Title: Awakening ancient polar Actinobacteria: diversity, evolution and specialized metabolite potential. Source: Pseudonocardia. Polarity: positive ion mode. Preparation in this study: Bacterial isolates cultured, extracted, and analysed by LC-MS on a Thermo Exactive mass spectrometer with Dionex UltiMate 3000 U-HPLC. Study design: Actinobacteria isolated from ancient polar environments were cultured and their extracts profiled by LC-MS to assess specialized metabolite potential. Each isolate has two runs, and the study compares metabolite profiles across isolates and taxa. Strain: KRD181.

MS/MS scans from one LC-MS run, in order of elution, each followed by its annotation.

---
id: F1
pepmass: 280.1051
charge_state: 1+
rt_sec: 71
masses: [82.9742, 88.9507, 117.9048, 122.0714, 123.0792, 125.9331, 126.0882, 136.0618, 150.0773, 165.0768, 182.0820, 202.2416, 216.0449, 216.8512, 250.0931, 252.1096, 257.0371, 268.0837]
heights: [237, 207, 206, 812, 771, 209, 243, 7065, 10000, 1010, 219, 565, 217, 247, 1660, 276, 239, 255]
ann: [null, null, null, "C6H8N3+", null, null, null, "C5H6N5+", null, "C7H9N4O+", null, null, null, null, "C10H12N5O3+ (loss of CH2O)", null, null, null]
Annotation: The ion is C11H14N5O4+. Estimated probability 0.97.

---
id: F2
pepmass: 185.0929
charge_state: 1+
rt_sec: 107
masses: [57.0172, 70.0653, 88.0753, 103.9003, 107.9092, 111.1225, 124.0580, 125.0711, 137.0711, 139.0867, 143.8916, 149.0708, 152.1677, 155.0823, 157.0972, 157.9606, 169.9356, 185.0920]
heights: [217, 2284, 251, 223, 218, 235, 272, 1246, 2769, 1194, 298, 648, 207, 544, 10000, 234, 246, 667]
ann: [null, "C4H8N+", null, null, null, null, null, "C6H9N2O+ (loss of C2H4O2)", "C7H9N2O+ (loss of CH4O2)", "C7H11N2O+ (loss of CH2O2)", null, "C8H9N2O+ (loss of 2 H2O)", null, "C7H11N2O2+ (loss of CH2O)", "C7H13N2O2+ (loss of CO)", null, null, "C8H13N2O3+ (precursor)"]
Annotation: Likely formula C8H12N2O3 ([M+H]+, ion C8H13N2O3+). Estimated probability 0.77.
Chance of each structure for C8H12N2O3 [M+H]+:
  O=C1NC(CO)C(=O)N2CCCC12 38%
  O=C1C(CO)NC(=O)N2CCCC12 4%
  S,R,R-cyclo(Ala, OHPro), CC1N=C(O)C2CC(O)CN2C1=O 3%
  something else 55%

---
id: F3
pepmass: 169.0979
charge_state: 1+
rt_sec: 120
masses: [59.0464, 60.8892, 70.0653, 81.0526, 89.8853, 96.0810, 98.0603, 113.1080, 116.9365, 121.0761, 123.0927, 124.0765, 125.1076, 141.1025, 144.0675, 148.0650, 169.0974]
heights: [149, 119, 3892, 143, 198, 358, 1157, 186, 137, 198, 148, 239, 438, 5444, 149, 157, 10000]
ann: [null, null, "C4H8N+ (loss of C4H5NO2)", null, null, "C6H10N+ (loss of C2H3NO2)", "C5H8NO+ (loss of C3H5NO)", null, null, null, null, "C7H10NO+ (loss of CH3NO)", "C7H13N2+ (loss of CO2)", "C7H13N2O+ (loss of CO)", null, null, "C8H13N2O2+ (precursor)"]
Annotation: The ion is C8H13N2O2+. Estimated probability 1.00.
